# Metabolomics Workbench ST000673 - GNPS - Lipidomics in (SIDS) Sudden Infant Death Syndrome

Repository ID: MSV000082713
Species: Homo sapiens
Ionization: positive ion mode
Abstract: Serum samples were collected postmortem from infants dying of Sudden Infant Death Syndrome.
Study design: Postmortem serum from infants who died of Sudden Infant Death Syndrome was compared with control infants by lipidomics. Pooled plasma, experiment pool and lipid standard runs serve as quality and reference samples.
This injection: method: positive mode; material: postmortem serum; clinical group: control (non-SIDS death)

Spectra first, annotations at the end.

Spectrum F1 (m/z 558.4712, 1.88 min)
281.2467 : 1.00 <C18H33O2+> | 523.4332 : 0.70 <C32H59O5+ (H2O + NH3 lost)> | 317.2672 : 0.56 <C18H37O4+> | 505.4192 : 0.50 | 541.4454 : 0.37 <C32H61O6+ (NH3 lost)> | 558.4688 : 0.31 <precursor> | 299.2564 : 0.28 <C18H35O3+> | 263.2364 : 0.23 <C18H31O+> | 245.2254 : 0.14 <C18H29+> | 417.2970 : 0.10 | 487.4136 : 0.08 <C32H55O3+ (H9NO3 lost)> | 261.2062 : 0.08 <C14H29O4+> | 225.1838 : 0.08 <C14H25O2+> | 207.1720 : 0.07 | 189.1631 : 0.06 <C14H21+> | 469.4058 : 0.05 <C32H53O2+ (H11NO4 lost)>
Spectrum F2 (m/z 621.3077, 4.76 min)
621.3094 : 1.00 <precursor> | 509.1850 : 0.35 <C25H35O7P2+> | 565.2468 : 0.23 <C29H43O7P2+ (C4H8 lost)> | 453.1218 : 0.10 <C21H27O7P2+> | 335.1774 : 0.07 | 279.1140 : 0.07 <C15H20O3P+> | 223.0515 : 0.06 <C11H12O3P+> | 271.2049 : 0.05 <C19H27O+> | 433.1545 : 0.02 <C19H31O7P2+> | 397.0598 : 0.02 <C17H19O7P2+> | 215.1429 : 0.02 <C15H19O+>
Spectrum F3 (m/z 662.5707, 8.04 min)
341.3050 : 1.00 <C21H41O3+> | 662.5696 : 0.75 <precursor> | 645.5431 : 0.37 <C41H73O5+ (NH3 lost)> | 627.5319 : 0.24 <C41H71O4+ (H2O + NH3 lost)> | 361.2732 : 0.21 <C23H37O3+> | 287.2362 : 0.19 <C20H31O+> | 269.2255 : 0.11 <C20H29+> | 203.1790 : 0.07 <C15H23+>
Spectrum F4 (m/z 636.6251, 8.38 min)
636.6282 : 1.00 <precursor> | 618.6188 : 0.58 <C41H80NO2+ (H2O lost)> | 601.5096 : 0.05 | 270.2770 : 0.05 | 284.3016 : 0.03 | 601.6210 : 0.03 | 337.2819 : 0.03 | 619.6539 : 0.03
Spectrum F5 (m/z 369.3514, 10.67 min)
369.3509 : 1.00 <precursor> | 161.1324 : 0.28 <C12H17+> | 147.1170 : 0.22 <C11H15+> | 135.1171 : 0.16 <C10H15+> | 243.2111 : 0.15 <C18H27+> | 175.1479 : 0.14 <C13H19+> | 259.2420 : 0.12 <C19H31+> | 257.2267 : 0.12 <C19H29+> | 149.1328 : 0.11 <C11H17+> | 287.2727 : 0.11 <C21H35+ (C6H10 lost)> | 233.2266 : 0.11 <C17H29+> | 215.1794 : 0.11 <C16H23+> | 203.1794 : 0.10 <C15H23+> | 189.1637 : 0.09 <C14H21+> | 229.1951 : 0.08 <C17H25+> | 273.2581 : 0.07 <C20H33+ (C7H12 lost)> | 219.2108 : 0.07 <C16H27+> | 109.1019 : 0.07 <C8H13+> | 95.0869 : 0.07 | 81.0716 : 0.07 | 217.1949 : 0.06 <C16H25+> | 247.2428 : 0.06 <C18H31+> | 121.1015 : 0.06 <C9H13+> | 201.1631 : 0.05 <C15H21+> | 133.1010 : 0.05 <C10H13+> | 163.1478 : 0.05 <C12H19+> | 205.1950 : 0.05 <C15H25+> | 123.1172 : 0.05 <C9H15+> | 119.0856 : 0.05 <C9H11+> | 179.1795 : 0.05 <C13H23+> | 313.2871 : 0.04 <C23H37+ (C4H8 lost)> | 245.2256 : 0.04 <C18H29+> | 193.1952 : 0.04 <C14H25+> | 165.1637 : 0.04 <C12H21+> | 107.0866 : 0.03 | 151.1482 : 0.03 <C11H19+>
Spectrum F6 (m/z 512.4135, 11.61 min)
512.4146 : 1.00 <precursor> | 327.2014 : 0.44 <C14H31O8+> | 133.0859 : 0.10 <C6H13O3+> | 495.3863 : 0.10 <C26H55O8+ (NH3 lost)> | 89.0606 : 0.05 <C4H9O2+> | 177.1117 : 0.04 <C8H17O4+> | 221.1378 : 0.02 <C10H21O5+>

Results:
F1 (558.4712): Best ion formula, uncertain: C32H64NO6+. Estimated probability 0.89.
F2 (621.3077): Ion C33H51O7P2+, likely [M+H]+ of C33H50O7P2; structure open. Class: Benzene and substituted derivatives. Estimated probability 0.94.
Chance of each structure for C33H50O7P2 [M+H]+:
  CC(C)(C)c1ccc(OP2OCC3(CO2)COP(=O)(Oc2ccc(C(C)(C)C)cc2C(C)(C)C)OC3)c(C(C)(C)C)c1: 30%
  CC(C)(C)c1ccc(OP2(=O)OCC3(CO2)COP(=O)(c2ccc(C(C)(C)C)cc2C(C)(C)C)OC3)c(C(C)(C)C)c1 (in silico): 4%
  not listed: 66%
F3 (662.5707): Head-group and chain ions give diacylglycerol: DG 18:0_20:4, C41H72O5, [M+NH4]+.
F4 (636.6251): Ion C41H82NO3+, likely [M+H]+ of C41H81NO3; structure open. Estimated probability 1.00.
F5 (369.3514): Ion formula C27H45+; adduct and structure open. Class: Steroids and steroid derivatives.
F6 (512.4135): Ion C26H58NO8+, likely [M+NH4]+ of C26H54O8; structure open. Class: Organooxygen compounds. Estimated probability 0.97.
Chance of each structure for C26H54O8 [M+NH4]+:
  Dodecylheptaglycol, CCCCCCCCCCCCOCCOCCOCCOCCOCCOCCOCCO: 14%
  CCCCCCCCCCC(C)OCCOCCOCCOCCOCCOCCOCCO (in silico): 7%
  CCCCCCCC(CCCC)OCCOCCOCCOCCOCCOCCOCCO: 6%
  not listed: 73%
